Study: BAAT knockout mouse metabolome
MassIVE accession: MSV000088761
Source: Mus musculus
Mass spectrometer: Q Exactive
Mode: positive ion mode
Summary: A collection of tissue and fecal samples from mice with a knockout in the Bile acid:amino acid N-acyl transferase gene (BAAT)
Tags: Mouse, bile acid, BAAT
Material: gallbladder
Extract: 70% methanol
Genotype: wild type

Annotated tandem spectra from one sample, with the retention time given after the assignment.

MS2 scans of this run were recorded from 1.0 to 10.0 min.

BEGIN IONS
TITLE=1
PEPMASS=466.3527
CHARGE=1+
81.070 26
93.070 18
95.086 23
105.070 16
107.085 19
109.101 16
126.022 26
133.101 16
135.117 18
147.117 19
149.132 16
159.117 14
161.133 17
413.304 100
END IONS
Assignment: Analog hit: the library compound | CCC1C(O)C2C(CC(O)C3(C)C(C(C)CC(C)C(=O)O)CCC23)C2(C)CCC(O)CC12 | [M+NH4]+ | delta -2.0157 | -H2. Formula C27H44O5, [M+NH4]+. The link is tentative. Elutes at 7.1 min.
Annotated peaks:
81.070 C6H9+
93.070 C7H9+
95.086 C7H11+
105.070 C8H9+
107.085 C8H11+
109.101 C8H13+
133.101 C10H13+
135.117 C10H15+
147.117 C11H15+
149.132 C11H17+
159.117 C12H15+
161.133 C12H17+
413.304 C27H41O3+ loss of 2 H2O + NH3

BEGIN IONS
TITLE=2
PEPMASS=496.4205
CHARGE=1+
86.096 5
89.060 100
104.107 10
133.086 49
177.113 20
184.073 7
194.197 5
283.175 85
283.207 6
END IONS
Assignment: C26H58NO7+; most likely C26H54O7 as [M+NH4]+. No structure assigned. Confidence 0.90. Elutes at 8.8 min.
Chance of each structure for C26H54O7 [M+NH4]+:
30% 3,6,9,12,15,18-Hexaoxadotriacontan-1-ol, CCCCCCCCCCCCCCOCCOCCOCCOCCOCCOCCO
7% CCCCCCCCCCCCC(C)OCCOCCOCCOCCOCCOCCO (in silico)
63% not listed
Annotated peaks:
283.175 C12H27O7+

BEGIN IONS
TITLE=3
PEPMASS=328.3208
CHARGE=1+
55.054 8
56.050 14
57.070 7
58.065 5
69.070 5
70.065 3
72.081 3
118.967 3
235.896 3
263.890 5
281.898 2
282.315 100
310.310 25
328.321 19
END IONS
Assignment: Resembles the [M+H]+ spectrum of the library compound (CCCCCCCCCCCCCCCCNC(CO)C(=O)O, m/z 330.3003); the precursor differs by +CH2 -O. Ion C20H42NO2+, neutral C20H41NO2. The scaffold is a hypothesis. Elutes at 8.1 min.
Annotated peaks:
57.070 C4H9+
58.065 C3H8N+
70.065 C4H8N+
72.081 C4H10N+
282.315 C19H40N+ loss of CH2O2
310.310 C20H40NO+ loss of H2O
328.321 C20H42NO2+ (precursor)

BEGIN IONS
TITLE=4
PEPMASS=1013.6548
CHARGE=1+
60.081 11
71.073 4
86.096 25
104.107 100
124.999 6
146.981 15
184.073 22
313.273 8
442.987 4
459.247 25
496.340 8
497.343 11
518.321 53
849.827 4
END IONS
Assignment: Ion formula C48H100N2NaO14P2+; adduct and structure open. Confidence 0.99. Elutes at 7.6 min.
Annotated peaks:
60.081 C3H10N+
86.096 C5H12N+
104.107 C5H14NO+
146.981 C2H5NaO4P+
518.321 C24H50NNaO7P+

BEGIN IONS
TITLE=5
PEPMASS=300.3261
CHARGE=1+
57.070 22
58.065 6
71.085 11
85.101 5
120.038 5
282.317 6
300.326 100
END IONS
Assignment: C19H42NO+; most likely C19H41NO as [M+H]+. No structure assigned. Confidence 0.96. Elutes at 7.8 min.
Chance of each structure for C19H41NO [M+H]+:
16% N-nonadecylhydroxylamine, CCCCCCCCCCCCCCCCCCCNO
84% not listed
Annotated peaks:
57.070 C4H9+
58.065 C3H8N+
71.085 C5H11+
85.101 C6H13+
300.326 C19H42NO+ (precursor)

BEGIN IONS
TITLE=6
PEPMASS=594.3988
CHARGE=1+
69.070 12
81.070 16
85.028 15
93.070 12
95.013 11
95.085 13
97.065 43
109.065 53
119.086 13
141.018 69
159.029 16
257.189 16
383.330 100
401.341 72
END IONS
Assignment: C33H56NO8+; most likely C33H52O8 as [M+NH4]+. No structure assigned. Confidence 0.94. Elutes at 7.2 min.
Annotated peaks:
69.070 C5H9+
81.070 C6H9+
85.028 C4H5O2+
93.070 C7H9+
95.013 C5H3O2+
95.085 C7H11+
97.065 C6H9O+
109.065 C7H9O+
119.086 C9H11+
141.018 C6H5O4+
159.029 C6H7O5+
257.189 C18H25O+
383.330 C27H43O+
401.341 C27H45O2+

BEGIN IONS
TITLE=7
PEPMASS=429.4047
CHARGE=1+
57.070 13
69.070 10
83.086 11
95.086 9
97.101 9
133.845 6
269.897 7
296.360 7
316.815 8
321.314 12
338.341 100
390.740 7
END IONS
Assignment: Ion formula C25H53N2O3+; adduct and structure open. Confidence 0.97. Elutes at 8.9 min.
Annotated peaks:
57.070 C4H9+
69.070 C5H9+
83.086 C6H11+
95.086 C7H11+
97.101 C7H13+
321.314 C22H41O+
338.341 C22H44NO+ loss of C3H9NO2
